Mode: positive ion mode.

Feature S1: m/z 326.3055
95.0851	21
97.1009	15
109.1010	26
121.1016	11
123.1169	14
164.9204	29
224.9804	17
241.1505	10
265.2509	10
266.0058	18
266.9884	48
267.2684	999	C18H35O+
280.2994	11
298.3106	257	C19H40NO+
308.2944	68	C20H38NO+
309.2794	40
326.3070	363	C20H40NO2+ precursor
Call: Likely formula C20H39NO2 ([M+H]+, ion C20H40NO2+). tR 23.9 min.
Chance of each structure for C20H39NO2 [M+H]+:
  N-(2-oxoethyl)octadecanamide, CCCCCCCCCCCCCCCCCC(=O)NCC=O 26%
  none of these 74%

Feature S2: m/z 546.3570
104.1069	449	C5H14NO+
125.0002	12
128.9537	11
133.0862	20
184.0735	999	C5H15NO4P+
258.1104	27
363.2895	17
528.3458	104	C28H51NO6P+
546.3552	196	C28H53NO7P+ precursor
Call: Fragments are those of a lysophosphatidylcholine. Mass fits LPC 20:3, C28H52NO7P, as [M+H]+. tR 18.3 min.

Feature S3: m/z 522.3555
104.1069	352	C5H14NO+
125.0002	11
159.0655	21
184.0735	999	C5H15NO4P+
258.1102	21
339.2898	25
445.2719	10
504.3465	63	C26H51NO6P+
522.3549	129	C26H53NO7P+ precursor
Call: Fragments are those of a lysophosphatidylcholine. Mass fits LPC 18:1, C26H52NO7P, as [M+H]+. tR 20.8 min.

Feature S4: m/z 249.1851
99.0805	15	C6H11O+
109.1012	65	C8H13+
123.1112	11
123.1174	15	C9H15+
128.8312	14
133.0644	20	C9H9O+
135.0806	82	C9H11O+
147.0806	24	C10H11O+
149.0966	30	C10H13O+
151.0755	50	C9H11O2+
161.0963	113	C11H13O+
164.9206	35
165.0915	43	C10H13O2+
169.0642	13
170.0170	13
175.1118	61	C12H15O+
179.1070	57	C11H15O2+
185.1850	14
189.1268	26	C13H17O+
193.1219	39	C12H17O2+
207.1240	37
231.1315	12
231.1747	37	C16H23O+
249.1849	999	C16H25O2+ precursor
Call: Composition C16H25O2+; not identified further. tR 18.5 min.

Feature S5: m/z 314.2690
95.0853	999	C7H11+
97.1009	778	C7H13+
97.9524	66
99.0800	432	C6H11O+
108.8943	55
109.1010	707	C8H13+
111.1169	380	C8H15+
113.0958	235	C7H13O+
121.1010	74	C9H13+
123.1168	501	C9H15+
124.0501	55
126.0027	65
127.1108	133	C8H15O+
128.9537	179
137.1329	166	C10H17+
138.9926	103
151.1484	173	C11H19+
165.1643	111	C12H21+
214.0527	67
215.8476	101
255.8897	551
273.8525	66
278.2464	90
278.8371	58
301.0907	63
314.2695	475	C18H36NO3+ precursor
Call: Composition C18H36NO3+; not identified further. Class: Allyl-type 1,3-dipolar organic compounds. tR 22.5 min.

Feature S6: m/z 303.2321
109.1013	14	C8H13+
123.1166	20	C9H15+
135.0803	28	C9H11O+
137.1335	7
149.0598	143	C9H9O2+
149.0958	9	C10H13O+
149.1319	9	C11H17+
151.0758	6	C9H11O2+
173.0952	13	C12H13O+
175.1115	9	C12H15O+
177.0910	16	C11H13O2+
190.8869	5
191.1064	42	C12H15O2+
201.1274	105	C14H17O+
205.1216	11	C13H17O2+
217.1613	7
219.1386	24	C14H19O2+
229.1586	15	C16H21O+
233.1532	15	C15H21O2+
247.1696	9	C16H23O2+
257.2265	31	C19H29+
285.2216	44	C20H29O+
285.2986	13
303.2318	999	C20H31O2+ precursor
Call: Composition C20H31O2+; not identified further. tR 23.4 min.

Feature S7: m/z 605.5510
95.0854	307	C7H11+
97.1008	175	C7H13+
109.1010	231	C8H13+
111.1162	94	C8H15+
121.1012	131	C9H13+
123.1170	77	C9H15+
135.1169	124	C10H15+
143.9343	40
149.1320	52	C11H17+
164.9203	87
164.9313	42
171.0407	38
195.2235	48
247.2326	47
265.2516	162	C18H33O+
267.2681	71	C18H35O+
341.0977	64
361.0577	54
367.1437	47
463.2211	67
505.2281	214
524.6205	43
554.6207	38
605.5497	999	C39H73O4+ precursor
Call: Likely formula C39H74O5 ([M+H-H2O]+, ion C39H73O4+). tR 20.4 min.

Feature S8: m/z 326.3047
113.0119	6
121.8679	6
128.9533	9
153.0211	5
164.9208	23
197.1001	5
198.9851	5
266.0043	10
266.9888	17
270.8374	7
271.8407	6
284.2955	66	C18H38NO+
291.2680	9
298.3106	283	C19H40NO+
308.2671	6
309.2792	12	C20H37O2+
326.3051	999	C20H40NO2+ precursor
Call: Composition C20H40NO2+; not identified further. tR 18.6 min.

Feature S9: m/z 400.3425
95.0852	5
144.1019	22	C7H14NO2+
239.2370	35	C16H31O+
257.2482	7	C16H33O2+
296.2949	23	C19H38NO+
297.2983	106
341.2690	185	C20H37O4+
400.3424	999	C23H46NO4+ precursor
Call: Composition C23H46NO4+; not identified further. tR 18.4 min.

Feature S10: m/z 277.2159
95.0852	21	C7H11+
97.1006	9
107.0494	11
109.1006	11
111.1167	109	C8H15+
123.0803	11
123.1161	7
133.0652	25	C9H9O+
135.0805	176	C9H11O+
137.0592	11
137.1325	61	C10H17+
147.0806	37	C10H11O+
149.0961	70	C10H13O+
151.0754	144	C9H11O2+
155.1432	11
161.0963	74	C11H13O+
163.1116	30	C11H15O+
165.0911	344	C10H13O2+
175.1121	66	C12H15O+
177.1277	25	C12H17O+
179.1066	27	C11H15O2+
189.1274	40	C13H17O+
193.1226	26	C12H17O2+
203.1430	351	C14H19O+
221.1172	10
235.1683	16	C15H23O2+
259.2058	58	C18H27O+
277.2161	999	C18H29O2+ precursor
Call: Composition C18H29O2+; not identified further. tR 21.4 min.

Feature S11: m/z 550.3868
104.1069	432	C5H14NO+
124.9998	12
184.0735	999	C5H15NO4P+
221.0848	34
225.0431	11
239.0953	11
258.1110	18
367.3206	22
532.3760	108	C28H55NO6P+
550.3868	212	C28H57NO7P+ precursor
Call: Fragments are those of a lysophosphatidylcholine. Mass fits LPC 20:1, C28H56NO7P, as [M+H]+. tR 24.2 min.

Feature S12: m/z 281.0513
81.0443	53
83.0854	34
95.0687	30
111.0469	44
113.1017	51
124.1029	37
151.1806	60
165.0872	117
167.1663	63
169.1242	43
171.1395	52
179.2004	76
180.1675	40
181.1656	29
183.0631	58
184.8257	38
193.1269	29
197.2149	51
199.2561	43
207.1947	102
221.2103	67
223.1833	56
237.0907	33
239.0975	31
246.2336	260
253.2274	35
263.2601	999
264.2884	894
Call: Unassigned. tR 20.5 min.

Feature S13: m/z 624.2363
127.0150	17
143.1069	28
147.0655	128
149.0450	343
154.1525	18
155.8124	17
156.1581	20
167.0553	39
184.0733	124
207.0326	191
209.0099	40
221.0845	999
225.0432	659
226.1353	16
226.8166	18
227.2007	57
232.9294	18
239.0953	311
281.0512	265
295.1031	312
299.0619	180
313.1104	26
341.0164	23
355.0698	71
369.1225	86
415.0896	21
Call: No annotation. tR 23.7 min.

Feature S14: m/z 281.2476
95.0851	486	C7H11+
97.1007	123	C7H13+
109.1011	623	C8H13+
111.1161	94	C8H15+
113.0594	177	C6H9O2+
123.0800	152	C8H11O+
123.1169	360	C9H15+
127.0759	97	C7H11O2+
137.0963	143	C9H13O+
137.1323	297	C10H17+
147.1162	102	C11H15+
151.1120	84	C10H15O+
151.1482	245	C11H19+
155.1068	87	C9H15O2+
165.1275	145	C11H17O+
165.1645	167	C12H21+
173.1184	97
179.1429	125	C12H19O+
189.1647	110
193.1601	111
235.2425	146	C17H31+
241.2731	73
245.2270	117	C18H29+
246.2297	247
263.2369	414	C18H31O+
264.2403	332
265.0177	94
281.2471	999	C18H33O2+ precursor
Call: Composition C18H33O2+; not identified further. tR 22.3 min.

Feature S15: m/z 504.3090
95.0852	45	C7H11+
104.1061	44
128.9530	117
149.0448	44
292.1025	42
312.0193	38
339.3131	44
363.2896	999	C23H39O3+
Call: lysophosphatidylethanolamine; LPE 20:3; C25H46NO7P; [M+H]+. tR 18.3 min.

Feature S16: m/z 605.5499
95.0853	295	C7H11+
97.1008	183	C7H13+
107.0854	70	C8H11+
109.1012	250	C8H13+
111.1162	114	C8H15+
121.1011	173	C9H13+
123.1171	122	C9H15+
129.9596	49
133.1760	48
135.1166	112	C10H15+
136.0829	50
149.1308	73
158.8101	60
164.9196	53
209.8457	47
265.2521	224	C18H33O+
267.2657	120
269.8276	52
279.6976	53
329.3868	53
409.1984	66
417.8239	52
441.7837	60
549.7759	43
605.5504	999	C39H73O4+ precursor
Call: Likely formula C39H74O5 ([M+H-H2O]+, ion C39H73O4+). Class: Glycerolipids. tR 23.4 min.

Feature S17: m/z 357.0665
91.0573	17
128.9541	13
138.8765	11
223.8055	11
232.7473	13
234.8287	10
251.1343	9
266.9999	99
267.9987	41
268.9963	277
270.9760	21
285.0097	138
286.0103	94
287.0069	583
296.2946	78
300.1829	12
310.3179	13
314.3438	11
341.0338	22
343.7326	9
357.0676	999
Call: No annotation. tR 22.1 min.

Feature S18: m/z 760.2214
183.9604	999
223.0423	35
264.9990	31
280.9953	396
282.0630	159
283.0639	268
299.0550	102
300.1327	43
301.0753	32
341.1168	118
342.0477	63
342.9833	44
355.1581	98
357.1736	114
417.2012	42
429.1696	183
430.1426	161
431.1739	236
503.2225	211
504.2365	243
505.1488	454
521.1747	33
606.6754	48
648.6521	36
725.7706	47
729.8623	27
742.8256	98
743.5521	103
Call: Not annotated. tR 22.2 min.

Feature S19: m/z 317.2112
135.0806	60	C9H11O+
149.0600	18	C9H9O2+
149.0964	10	C10H13O+
163.0754	16	C10H11O2+
175.1108	6	C12H15O+
177.0906	9	C11H13O2+
191.1069	116	C12H15O2+
215.1450	6
233.1181	17	C14H17O3+
289.1810	8	C18H25O3+
289.2163	12	C19H29O2+
298.3116	9
317.2115	999	C20H29O3+ precursor
Call: Composition C20H29O3+; not identified further. tR 19.7 min.

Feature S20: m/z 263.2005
95.0856	8
97.1010	18	C7H13+
104.9921	9
107.0490	20	C7H7O+
109.1019	7
121.0647	8
123.1169	96	C9H15+
133.0648	18	C9H9O+
135.0805	215	C9H11O+
147.0807	44	C10H11O+
149.0963	180	C10H13O+
151.0755	218	C9H11O2+
161.0962	106	C11H13O+
163.1121	26	C11H15O+
165.0912	99	C10H13O2+
175.1119	400	C12H15O+
177.1273	27	C12H17O+
179.1068	188	C11H15O2+
189.1275	91	C13H17O+
191.1428	10
193.1228	21	C12H17O2+
203.1433	19	C14H19O+
207.1382	25	C13H19O2+
219.1751	6
221.1522	8
245.1900	57	C17H25O+
245.2273	13
263.2006	999	C17H27O2+ precursor
Call: Composition C17H27O2+; not identified further. tR 19.0 min.

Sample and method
Organism or sample type: Homo sapiens
Acquired on: LTQ Orbitrap Velos
Study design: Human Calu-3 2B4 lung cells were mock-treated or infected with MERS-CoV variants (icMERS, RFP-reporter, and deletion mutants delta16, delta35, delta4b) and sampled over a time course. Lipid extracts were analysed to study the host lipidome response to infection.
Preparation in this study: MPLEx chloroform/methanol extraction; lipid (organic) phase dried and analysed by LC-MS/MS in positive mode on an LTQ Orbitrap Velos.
Sample metadata: treatment: MERS-CoV delta16 mutant infection; material: Calu-3 2B4 cells; method: lipidomics, positive mode; time: 0 hours
Data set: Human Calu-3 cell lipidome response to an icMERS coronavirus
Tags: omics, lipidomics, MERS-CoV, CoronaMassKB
